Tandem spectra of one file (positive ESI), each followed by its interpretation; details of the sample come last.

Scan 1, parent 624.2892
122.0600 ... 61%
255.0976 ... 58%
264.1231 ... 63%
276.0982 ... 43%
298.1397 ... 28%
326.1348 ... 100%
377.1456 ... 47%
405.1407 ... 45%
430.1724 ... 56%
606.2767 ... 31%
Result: Best formula C34H39F2N3O6 as [M+H]+; not identified further. tR 2.9 min.
Annotated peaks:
606.2767 C34H38F2N3O5+ loss of H2O
430.1724 C26H22F2N3O+
405.1407 C24H19F2N2O2+
377.1456 C23H19F2N2O+
264.1231 C14H18NO4+
122.0600 C7H8NO+

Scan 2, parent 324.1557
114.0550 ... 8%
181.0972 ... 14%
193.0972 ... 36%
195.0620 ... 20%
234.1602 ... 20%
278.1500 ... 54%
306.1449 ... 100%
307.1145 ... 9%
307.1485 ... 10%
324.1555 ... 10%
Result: Ion C15H22N3O5+, likely [M+H]+ of C15H21N3O5; structure open. tR 2.9 min.
Annotated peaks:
324.1555 C15H22N3O5+ precursor
306.1449 C15H20N3O4+ loss of H2O
278.1500 C14H20N3O3+ loss of CH2O2
234.1602 C13H20N3O+ loss of C2H2O4
193.0972 C10H13N2O2+
181.0972 C9H13N2O2+
114.0550 C5H8NO2+

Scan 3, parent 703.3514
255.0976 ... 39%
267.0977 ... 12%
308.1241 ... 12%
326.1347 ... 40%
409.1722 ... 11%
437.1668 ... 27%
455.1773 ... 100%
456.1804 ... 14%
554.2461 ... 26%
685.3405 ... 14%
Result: Level 4: C39H47FN4O7 | [M+H]+. tR 3.0 min.
Annotated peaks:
685.3405 C39H46FN4O6+ loss of H2O
455.1773 C28H24FN2O3+
437.1668 C28H22FN2O2+
308.1241 C14H18N3O5+
267.0977 C12H15N2O5+
255.0976 C11H15N2O5+

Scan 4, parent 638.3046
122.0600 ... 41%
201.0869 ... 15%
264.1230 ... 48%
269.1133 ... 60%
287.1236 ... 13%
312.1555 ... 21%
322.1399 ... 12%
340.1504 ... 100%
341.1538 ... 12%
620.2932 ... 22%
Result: Formula only (level 4): C35H41F2N3O6, [M+H]+. tR 3.0 min.
Annotated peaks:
620.2932 C35H40F2N3O5+ loss of H2O
264.1230 C14H18NO4+
201.0869 C8H13N2O4+
122.0600 C7H8NO+

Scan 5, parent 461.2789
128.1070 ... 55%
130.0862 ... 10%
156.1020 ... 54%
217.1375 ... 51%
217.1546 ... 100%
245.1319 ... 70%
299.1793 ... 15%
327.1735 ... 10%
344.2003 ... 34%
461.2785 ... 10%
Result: Ion C21H41N4O5S+, likely [M+H]+ of C21H40N4O5S; structure open. tR 3.0 min.
Annotated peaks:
461.2785 C21H41N4O5S+ precursor
344.2003 C16H30N3O3S+
327.1735 C16H27N2O3S+
299.1793 C15H27N2O2S+
217.1546 C10H21N2O3+
217.1375 C10H21N2OS+
156.1020 C8H14NO2+
130.0862 C6H12NO2+
128.1070 C7H14NO+

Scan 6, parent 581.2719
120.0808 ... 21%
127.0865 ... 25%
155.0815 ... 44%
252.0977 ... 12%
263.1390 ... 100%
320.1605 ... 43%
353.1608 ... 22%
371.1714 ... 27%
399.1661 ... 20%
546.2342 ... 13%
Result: Ion C29H37N6O7+, likely [M+H]+ of C29H36N6O7; structure open. Class: Polypeptides. tR 3.1 min.
Annotated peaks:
546.2342 C29H32N5O6+ loss of H2O + NH3
399.1661 C20H23N4O5+
371.1714 C19H23N4O4+
320.1605 C16H22N3O4+
263.1390 C14H19N2O3+
252.0977 C11H14N3O4+
155.0815 C7H11N2O2+
127.0865 C6H11N2O+
120.0808 C8H10N+
Candidates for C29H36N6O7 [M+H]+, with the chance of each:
NC(=O)CC(NC(=O)C(N)Cc1ccccc1)C(=O)NCC(=O)N1CCCC1C(=O)NC(Cc1ccccc1)C(=O)O (in silico), p=0.10
none of these, p=0.90

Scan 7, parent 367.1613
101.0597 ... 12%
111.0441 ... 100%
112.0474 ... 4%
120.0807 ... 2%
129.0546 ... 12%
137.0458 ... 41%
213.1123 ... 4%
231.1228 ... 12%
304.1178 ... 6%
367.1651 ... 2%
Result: Ion C16H23N4O6+, likely [M+H]+ of C16H22N4O6; structure open. Class: Purine nucleosides. tR 3.2 min.
Annotated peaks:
367.1651 C16H23N4O6+ precursor
231.1228 C11H19O5+
137.0458 C5H5N4O+
129.0546 C6H9O3+
111.0441 C6H7O2+
101.0597 C5H9O2+

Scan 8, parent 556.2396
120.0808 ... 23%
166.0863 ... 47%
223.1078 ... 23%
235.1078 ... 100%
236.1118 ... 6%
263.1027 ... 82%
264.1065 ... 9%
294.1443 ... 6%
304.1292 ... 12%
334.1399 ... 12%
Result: Ion C27H34N5O8+, likely [M+H]+ of C27H33N5O8; structure open. Class: Polypeptides. tR 3.3 min.
Annotated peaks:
334.1399 C16H20N3O5+
304.1292 C15H18N3O4+
294.1443 C14H20N3O4+
263.1027 C13H15N2O4+
235.1078 C12H15N2O3+
223.1078 C11H15N2O3+
166.0863 C9H12NO2+
120.0808 C8H10N+

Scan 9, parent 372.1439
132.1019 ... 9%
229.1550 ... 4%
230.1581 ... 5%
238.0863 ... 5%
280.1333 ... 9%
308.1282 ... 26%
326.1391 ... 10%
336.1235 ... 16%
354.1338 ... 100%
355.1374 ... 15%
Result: Ion C20H22NO6+, likely [M+H]+ of C20H21NO6; structure open. tR 3.3 min.
Annotated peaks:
354.1338 C20H20NO5+ loss of H2O
336.1235 C20H18NO4+ loss of 2 H2O
326.1391 C19H20NO4+ loss of CH2O2
308.1282 C19H18NO3+ loss of CH2O2 + H2O
280.1333 C18H18NO2+ loss of C2H4O4
238.0863 C15H12NO2+
132.1019 C6H14NO2+

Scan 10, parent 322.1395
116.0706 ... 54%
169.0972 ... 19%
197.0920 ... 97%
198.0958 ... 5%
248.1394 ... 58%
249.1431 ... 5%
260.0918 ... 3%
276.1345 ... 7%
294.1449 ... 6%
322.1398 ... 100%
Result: Ion C15H20N3O5+, likely [M+H]+ of C15H19N3O5; structure open. tR 3.5 min.
Annotated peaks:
322.1398 C15H20N3O5+ precursor
294.1449 C14H20N3O4+ loss of CO
276.1345 C14H18N3O3+ loss of CH2O2
248.1394 C13H18N3O2+ loss of C2H2O3
197.0920 C9H13N2O3+
169.0972 C8H13N2O2+
116.0706 C5H10NO2+

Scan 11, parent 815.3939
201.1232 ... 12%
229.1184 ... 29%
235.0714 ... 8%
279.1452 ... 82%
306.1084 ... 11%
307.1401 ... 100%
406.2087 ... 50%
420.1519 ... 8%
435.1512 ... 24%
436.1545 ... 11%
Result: Unassigned. tR 3.7 min.

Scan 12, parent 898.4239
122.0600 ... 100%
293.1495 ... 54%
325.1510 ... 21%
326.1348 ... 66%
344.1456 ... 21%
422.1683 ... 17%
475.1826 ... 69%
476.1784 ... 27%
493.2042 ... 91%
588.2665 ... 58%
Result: Not annotated. tR 3.7 min.

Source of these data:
Organism or sample type: Tumebacillus sp. BK434
Instrument: Q Exactive
Sample: medium: R2A; extract: methanol-water (1:1); method: C18 reverse phase, positive mode, Q Exactive; strain: Tumebacillus sp. BK434; material: culture supernatant
Data set: Populus trees 153 microbial isolates
Tags: Populus tree, Plant-microbiome
